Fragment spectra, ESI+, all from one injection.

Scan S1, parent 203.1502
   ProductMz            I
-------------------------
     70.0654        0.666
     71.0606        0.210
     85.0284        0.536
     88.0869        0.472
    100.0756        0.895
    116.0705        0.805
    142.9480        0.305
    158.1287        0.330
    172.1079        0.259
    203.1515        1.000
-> Likely formula C8H18N4O2 ([M+H]+, ion C8H19N4O2+). Likely class: Carboxylic acids and derivatives. Elutes at 0.3 min.
Chance of each structure for C8H18N4O2 [M+H]+: 0.42 Symmetric dimethylarginine, CN=C(NC)NCCCC(N)C(=O)O; 0.58 not listed
Assigned peaks: 203.1515: C8H19N4O2+ precursor; 172.1079: C7H14N3O2+ loss of CH5N; 158.1287: C7H16N3O+ loss of CH3NO; 116.0705: C5H10NO2+ loss of C3H9N3; 100.0756: C5H10NO+; 88.0869: C3H10N3+; 85.0284: C4H5O2+; 71.0606: C3H7N2+; 70.0654: C4H8N+

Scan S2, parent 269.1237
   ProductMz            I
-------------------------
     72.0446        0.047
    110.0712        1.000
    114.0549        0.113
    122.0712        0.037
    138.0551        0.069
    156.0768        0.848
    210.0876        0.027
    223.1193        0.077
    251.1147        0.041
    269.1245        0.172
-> [M+H]+ of N-Acetyl-L-carnosine (C11H16N4O4); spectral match. CC(=O)NCCC(=O)NC(Cc1cnc[nH]1)C(=O)O Regioisomers cannot be ruled out by MS2. Belongs to Peptidomimetics. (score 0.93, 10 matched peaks). Elutes at 0.3 min.
Assigned peaks: 269.1245: C11H17N4O4+ precursor; 251.1147: C11H15N4O3+ loss of H2O; 223.1193: C10H15N4O2+ loss of CH2O2; 210.0876: C9H12N3O3+ (piece *CCC(=O)NC(Cc1cnc[nH]1)C(=O)O); 156.0768: C6H10N3O2+ (piece *NC(Cc1cnc[nH]1)C(=O)O); 122.0712: C6H8N3+; 114.0549: C5H8NO2+ (piece *C(=O)CCNC(C)=O); 110.0712: C5H8N3+ histidine immonium; 72.0446: C3H6NO+

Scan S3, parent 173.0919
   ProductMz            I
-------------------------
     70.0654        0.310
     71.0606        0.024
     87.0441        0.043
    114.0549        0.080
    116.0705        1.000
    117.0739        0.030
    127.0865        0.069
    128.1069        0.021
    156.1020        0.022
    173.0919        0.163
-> Ion formula C7H13N2O3+; adduct and structure open. Likely class: Carboxylic acids and derivatives. Elutes at 0.3 min.
Assigned peaks: 173.0919: C7H13N2O3+ precursor; 127.0865: C6H11N2O+ loss of CH2O2; 116.0705: C5H10NO2+ loss of C2H3NO; 114.0549: C5H8NO2+ loss of C2H5NO; 87.0441: C4H7O2+ loss of C3H6N2O; 70.0654: C4H8N+

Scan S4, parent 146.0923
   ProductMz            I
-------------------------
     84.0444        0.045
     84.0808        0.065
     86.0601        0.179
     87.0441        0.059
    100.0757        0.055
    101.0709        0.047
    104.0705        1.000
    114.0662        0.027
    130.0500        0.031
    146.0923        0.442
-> Level 3: related to the [M+H]+ ion of Creatine, CN(CC(=O)O)C(=N)N, with +CH2 (+14.0157 Da). (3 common, 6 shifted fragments) Likely C5H11N3O2, observed as [M+H]+. Reads as one more CH2 (methylated form or homolog). The scaffold is a hypothesis. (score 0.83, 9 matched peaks). Elutes at 0.3 min.
Assigned peaks: 146.0923: C5H12N3O2+ precursor; 114.0662: C4H8N3O+ loss of CH4O; 104.0705: C4H10NO2+ loss of CH2N2; 101.0709: C4H9N2O+ loss of CH3NO; 87.0441: C4H7O2+ loss of CH5N3; 86.0601: C4H8NO+ loss of CH4N2O

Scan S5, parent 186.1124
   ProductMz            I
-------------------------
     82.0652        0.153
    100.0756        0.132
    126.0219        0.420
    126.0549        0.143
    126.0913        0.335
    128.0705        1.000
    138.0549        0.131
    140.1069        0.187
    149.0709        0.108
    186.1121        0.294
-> Likely formula C9H15NO3 ([M+H]+, ion C9H16NO3+). Likely class: Carboxylic acids and derivatives. Elutes at 0.4 min.
Chance of each structure for C9H15NO3 [M+H]+: 0.07 CC(=O)CCN1CCCC1C(=O)O (in silico); 0.05 CC(=O)CC(C)NC1CCOC1=O (in silico); 0.88 not listed
Assigned peaks: 186.1121: C9H16NO3+ precursor; 140.1069: C8H14NO+ loss of CH2O2; 138.0549: C7H8NO2+ loss of C2H8O; 128.0705: C6H10NO2+ loss of C3H6O; 126.0913: C7H12NO+ loss of C2H4O2; 126.0549: C6H8NO2+ loss of C3H8O; 100.0756: C5H10NO+ loss of C4H6O2; 82.0652: C5H8N+

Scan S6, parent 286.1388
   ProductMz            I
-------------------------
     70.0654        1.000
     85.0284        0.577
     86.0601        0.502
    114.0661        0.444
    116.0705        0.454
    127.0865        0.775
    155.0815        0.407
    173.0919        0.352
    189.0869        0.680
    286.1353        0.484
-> Likely formula C12H19N3O5 ([M+H]+, ion C12H20N3O5+). Likely class: Carboxylic acids and derivatives. Elutes at 0.4 min.
Chance of each structure for C12H19N3O5 [M+H]+: 0.12 Glycyl-prolyl-hydroxyproline, NCC(=O)N1CCCC1C(=O)N1CC(O)CC1C(=O)O; 0.88 not listed
Assigned peaks: 189.0869: C7H13N2O4+ loss of C5H7NO; 173.0919: C7H13N2O3+; 155.0815: C7H11N2O2+; 127.0865: C6H11N2O+; 116.0705: C5H10NO2+; 114.0661: C4H8N3O+; 86.0601: C4H8NO+; 85.0284: C4H5O2+; 70.0654: C4H8N+

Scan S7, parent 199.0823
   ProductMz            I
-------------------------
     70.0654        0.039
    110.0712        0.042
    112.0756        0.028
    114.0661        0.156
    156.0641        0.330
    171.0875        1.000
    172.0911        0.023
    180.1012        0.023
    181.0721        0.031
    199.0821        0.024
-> Likely formula C7H10N4O3 ([M+H]+, ion C7H11N4O3+). Likely class: Diazines. Elutes at 0.4 min.
Assigned peaks: 199.0821: C7H11N4O3+ precursor; 171.0875: C6H11N4O2+ loss of CO; 156.0641: C5H8N4O2+•; 114.0661: C4H8N3O+ loss of C3H3NO2; 110.0712: C5H8N3+ loss of C2H3NO3

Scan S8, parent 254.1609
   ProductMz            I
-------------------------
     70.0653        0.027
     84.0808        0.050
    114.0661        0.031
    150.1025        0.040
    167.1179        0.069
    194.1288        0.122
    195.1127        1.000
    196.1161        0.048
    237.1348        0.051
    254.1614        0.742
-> Ion formula C11H20N5O2+; adduct and structure open. Likely class: Carboxylic acids and derivatives. Elutes at 0.4 min.
Assigned peaks: 254.1614: C11H20N5O2+ precursor; 237.1348: C11H17N4O2+ loss of NH3; 195.1127: C10H15N2O2+ loss of CH5N3; 194.1288: C10H16N3O+ loss of CH4N2O; 167.1179: C9H15N2O+ loss of C2H5N3O; 150.1025: C8H12N3+; 84.0808: C5H10N+

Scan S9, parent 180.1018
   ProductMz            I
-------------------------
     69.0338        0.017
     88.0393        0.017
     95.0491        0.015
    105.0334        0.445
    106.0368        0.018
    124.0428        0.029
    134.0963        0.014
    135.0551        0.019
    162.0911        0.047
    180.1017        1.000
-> Likely formula C10H13NO2 ([M+H]+, ion C10H14NO2+). Elutes at 0.4 min.
Chance of each structure: 0.06 Benzoylacetone, CC(=O)CC(=O)c1ccccc1 as [M+NH4]+; 0.05 N-(3-hydroxypropyl)benzamide, O=C(NCCCO)c1ccccc1 as [M+H]+; 0.03 N-(2-hydroxypropyl)benzamide, CC(O)CN=C(O)c1ccccc1 as [M+H]+; 0.86 not listed
Assigned peaks: 180.1017: C10H14NO2+ precursor; 162.0911: C10H12NO+ loss of H2O; 105.0334: C7H5O+ loss of C3H9NO

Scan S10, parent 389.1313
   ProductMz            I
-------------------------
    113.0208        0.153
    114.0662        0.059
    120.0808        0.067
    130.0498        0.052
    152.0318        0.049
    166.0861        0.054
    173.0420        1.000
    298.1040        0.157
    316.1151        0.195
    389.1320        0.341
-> Likely formula C17H22N2O7 ([M+Na]+, ion C17H22N2NaO7+). Elutes at 0.5 min.
Chance of each structure for C17H22N2O7 [M+Na]+: 0.49 O=C(O)C1Cc2c([nH]c3ccccc23)C(C(O)C(O)C(O)C(O)CO)N1; 0.15 Tryptophan 2-C-mannoside, NC(Cc1c(C2OC(CO)C(O)C(O)C2O)[nH]c2ccccc12)C(=O)O; 0.04 CCC(O)C(O)(O)C(O)(O)C1NC(C(=O)O)Cc2c1[nH]c1ccccc21; 0.32 not listed
Assigned peaks: 389.1320: C17H22N2NaO7+ precursor; 316.1151: C15H19NNaO5+ loss of C2H3NO2; 298.1040: C15H17NNaO4+ loss of C2H5NO3; 173.0420: C5H10NaO5+; 166.0861: C9H12NO2+; 152.0318: C5H7NNaO3+; 130.0498: C5H8NO3+; 120.0808: C8H10N+; 113.0208: C3H6NaO3+

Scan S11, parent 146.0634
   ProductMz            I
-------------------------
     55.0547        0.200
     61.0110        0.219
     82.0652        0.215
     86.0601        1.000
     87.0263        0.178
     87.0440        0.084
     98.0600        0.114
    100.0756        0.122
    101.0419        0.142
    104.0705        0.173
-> Ion formula C6H12NOS+; adduct and structure open. Elutes at 0.5 min.
Assigned peaks: 101.0419: C5H9S+ loss of CH3NO; 100.0756: C5H10NO+ loss of CH2S; 98.0600: C5H8NO+ loss of CH4S; 87.0263: C4H7S+ loss of C2H5NO; 86.0601: C4H8NO+ loss of C2H4S; 82.0652: C5H8N+ loss of CH4OS; 61.0110: C2H5S+ loss of C4H7NO; 55.0547: C4H7+ loss of C2H5NOS

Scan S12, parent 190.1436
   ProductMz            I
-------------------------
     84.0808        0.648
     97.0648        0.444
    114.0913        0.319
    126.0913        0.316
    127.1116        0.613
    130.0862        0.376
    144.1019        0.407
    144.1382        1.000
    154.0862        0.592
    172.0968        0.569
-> Likely formula C9H19NO3 ([M+H]+, ion C9H20NO3+). Likely class: Carboxylic acids and derivatives. Elutes at 0.5 min.
Chance of each structure for C9H19NO3 [M+H]+: 0.14 2-(2-hydroxypropylamino)-3-methylpentanoic acid, CCC(C)C(NCC(C)O)C(=O)O; 0.03 2-(2-hydroxypropylamino)-4-methylpentanoic acid, CC(C)CC(NCC(C)O)C(=O)O; 0.83 not listed
Assigned peaks: 144.1382: C8H18NO+ loss of CH2O2; 144.1019: C7H14NO2+ loss of C2H6O; 130.0862: C6H12NO2+ loss of C3H8O; 127.1116: C8H15O+ loss of CH5NO2; 126.0913: C7H12NO+ loss of C2H8O2; 114.0913: C6H12NO+ loss of C3H8O2; 97.0648: C6H9O+ loss of C3H11NO2; 84.0808: C5H10N+

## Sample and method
Species: Homo sapiens
MS platform: Q Exactive
Study design: Urine from children with or without type 1 diabetes and with normal weight or overweight was profiled by untargeted LC-MS/MS. The dataset served as a test set for Ion Identity Molecular Networking. Solvent blanks were included.
Method: C18 RP-UHPLC, positive mode, Q Exactive
Material: urine
Title: IIN - Seed Urine Data
